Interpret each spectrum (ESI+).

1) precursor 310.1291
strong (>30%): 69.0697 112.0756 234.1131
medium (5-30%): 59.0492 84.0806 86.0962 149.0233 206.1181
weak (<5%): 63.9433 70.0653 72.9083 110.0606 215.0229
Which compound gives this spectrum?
Ion formula probably C15H20NO6+. Estimated probability 0.78. RT = 5.9 min.
Peak formulas, by exact mass: 59.0492 = C3H7O+; 69.0697 = C5H9+; 84.0806 = C5H10N+; 86.0962 = C5H12N+; 112.0756 = C6H10NO+; 149.0233 = C8H5O3+; 206.1181 = C12H16NO2+; 234.1131 = C13H16NO3+ (C2H4O3 lost)

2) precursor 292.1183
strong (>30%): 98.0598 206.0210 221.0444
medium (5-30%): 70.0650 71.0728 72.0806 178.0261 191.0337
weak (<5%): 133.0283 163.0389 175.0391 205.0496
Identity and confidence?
Ion C15H18NO5+, likely [M+H]+ of C15H17NO5; structure open. Estimated probability 0.89. RT = 5.9 min.
Chance of each structure for C15H17NO5 [M+H]+: COc1c(C(=O)C=CN(C)C)c(O)c(OC)c2occc12 (7%); COc1cc2c(c(O)c1C=CC(=O)N1CCCC1)OCO2 (in silico) (3%); other (90%)
Peak formulas, by exact mass: 70.0650 = C4H8N+; 72.0806 = C4H10N+; 98.0598 = C5H8NO+; 163.0389 = C9H7O3+; 191.0337 = C10H7O4+; 205.0496 = C11H9O4+ (C4H9NO lost); 206.0210 = C10H6O5+•; 221.0444 = C11H9O5+ (C4H9N lost)

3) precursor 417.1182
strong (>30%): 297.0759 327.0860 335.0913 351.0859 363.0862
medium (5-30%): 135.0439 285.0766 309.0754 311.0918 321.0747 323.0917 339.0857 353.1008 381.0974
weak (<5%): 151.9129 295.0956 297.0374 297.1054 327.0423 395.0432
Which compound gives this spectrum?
Ion C21H21O9+, likely [M+H]+ of C21H20O9; structure open. Likely class: Flavonoids. Estimated probability 1.00. RT = 6.1 min.
Chance of each structure for C21H20O9 [M+H]+: COc1ccc(-c2cc(=O)c3c(O)c(C4OCC(O)C(O)C4O)c(O)cc3o2)cc1 (in silico) (12%); other (88%)
Peak formulas, by exact mass: 135.0439 = C8H7O2+; 285.0766 = C16H13O5+; 297.0759 = C17H13O5+; 309.0754 = C18H13O5+; 311.0918 = C18H15O5+; 321.0747 = C19H13O5+ (C2H8O4 lost); 323.0917 = C19H15O5+ (C2H6O4 lost); 327.0860 = C18H15O6+ (C3H6O3 lost); 335.0913 = C20H15O5+ (CH6O4 lost); 339.0857 = C19H15O6+ (C2H6O3 lost); 351.0859 = C20H15O6+ (CH6O3 lost); 353.1008 = C20H17O6+ (CH2O2 + H2O lost); 363.0862 = C21H15O6+ (3 H2O lost); 381.0974 = C21H17O7+ (2 H2O lost)

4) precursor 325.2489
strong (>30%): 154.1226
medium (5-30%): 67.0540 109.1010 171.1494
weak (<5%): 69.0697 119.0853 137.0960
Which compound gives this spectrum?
Ion C18H33N2O3+, likely [M+H]+ of C18H32N2O3; structure open. Estimated probability 0.86. RT = 6.1 min.
Peak formulas, by exact mass: 67.0540 = C5H7+; 109.1010 = C8H13+; 137.0960 = C9H13O+; 154.1226 = C9H16NO+; 171.1494 = C9H19N2O+

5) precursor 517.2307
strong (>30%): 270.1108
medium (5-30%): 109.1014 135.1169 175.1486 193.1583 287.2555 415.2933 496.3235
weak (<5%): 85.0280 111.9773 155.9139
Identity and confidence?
Composition C28H34N2NaO6+; not identified further. This ion alone may not settle the call. Estimated probability 0.96. RT = 6.1 min.
Peak formulas, by exact mass: 85.0280 = C4H5O2+; 109.1014 = C8H13+; 135.1169 = C10H15+; 175.1486 = C13H19+; 193.1583 = C13H21O+; 270.1108 = C14H17NNaO3+

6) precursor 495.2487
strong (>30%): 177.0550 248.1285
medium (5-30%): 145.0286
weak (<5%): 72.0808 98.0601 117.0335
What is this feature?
Composition C28H35N2O6+; not identified further. Likely class: Cinnamic acids and derivatives. Estimated probability 0.98. RT = 6.1 min.
Peak formulas, by exact mass: 145.0286 = C9H5O2+; 177.0550 = C10H9O3+; 248.1285 = C14H18NO3+

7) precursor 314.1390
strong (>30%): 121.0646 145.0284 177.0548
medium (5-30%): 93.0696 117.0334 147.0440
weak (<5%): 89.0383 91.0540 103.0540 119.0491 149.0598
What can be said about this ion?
[M+H]+, C18H19NO4, COc1cc(C=CC(=O)NCCc2ccc(O)cc2)ccc1O, feruloyltyramine [level 2]. RT = 6.1 min.
Peak formulas, by exact mass: 91.0540 = C7H7+ benzyl/tropylium; 93.0696 = C7H9+; 103.0540 = C8H7+; 117.0334 = C8H5O+; 121.0646 = C8H9O+ from *CCc1ccc(O)cc1; 145.0284 = C9H5O2+; 147.0440 = C9H7O2+ coumaroyl acylium; 149.0598 = C9H9O2+ from *C=Cc1ccc(O)c(OC)c1; 177.0548 = C10H9O3+ feruloyl acylium

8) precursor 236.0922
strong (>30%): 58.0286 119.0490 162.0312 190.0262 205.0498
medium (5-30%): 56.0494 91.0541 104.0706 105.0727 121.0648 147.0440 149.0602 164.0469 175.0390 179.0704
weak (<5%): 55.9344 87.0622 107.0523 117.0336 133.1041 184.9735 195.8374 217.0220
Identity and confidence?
Ion C12H14NO4+, likely [M+H]+ of C12H13NO4; structure open. Estimated probability 0.98. RT = 6.1 min.
Chance of each structure for C12H13NO4 [M+H]+: CNC(=O)C=Cc1cc2c(cc1OC)OCO2 (in silico) (13%); other (87%)
Peak formulas, by exact mass: 56.0494 = C3H6N+; 58.0286 = C2H4NO+; 91.0541 = C7H7+; 104.0706 = C4H10NO2+; 119.0490 = C8H7O+; 121.0648 = C8H9O+; 147.0440 = C9H7O2+ (C3H7NO2 lost); 149.0602 = C9H9O2+ (C3H5NO2 lost); 162.0312 = C9H6O3+•; 164.0469 = C9H8O3+•; 175.0390 = C10H7O3+ (C2H7NO lost); 179.0704 = C10H11O3+ (C2H3NO lost); 190.0262 = C10H6O4+•; 205.0498 = C11H9O4+ (CH5N lost)

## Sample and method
Sample origin: Piper
Instrument: Orbitrap ID-X
Preparation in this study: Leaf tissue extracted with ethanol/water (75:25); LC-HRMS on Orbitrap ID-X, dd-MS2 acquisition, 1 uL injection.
Extract: ethanol/water 75:25
Method: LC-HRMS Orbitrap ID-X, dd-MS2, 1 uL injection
Material: leaf
Dataset: Piper Plants LC-HRMS Screening
Accession: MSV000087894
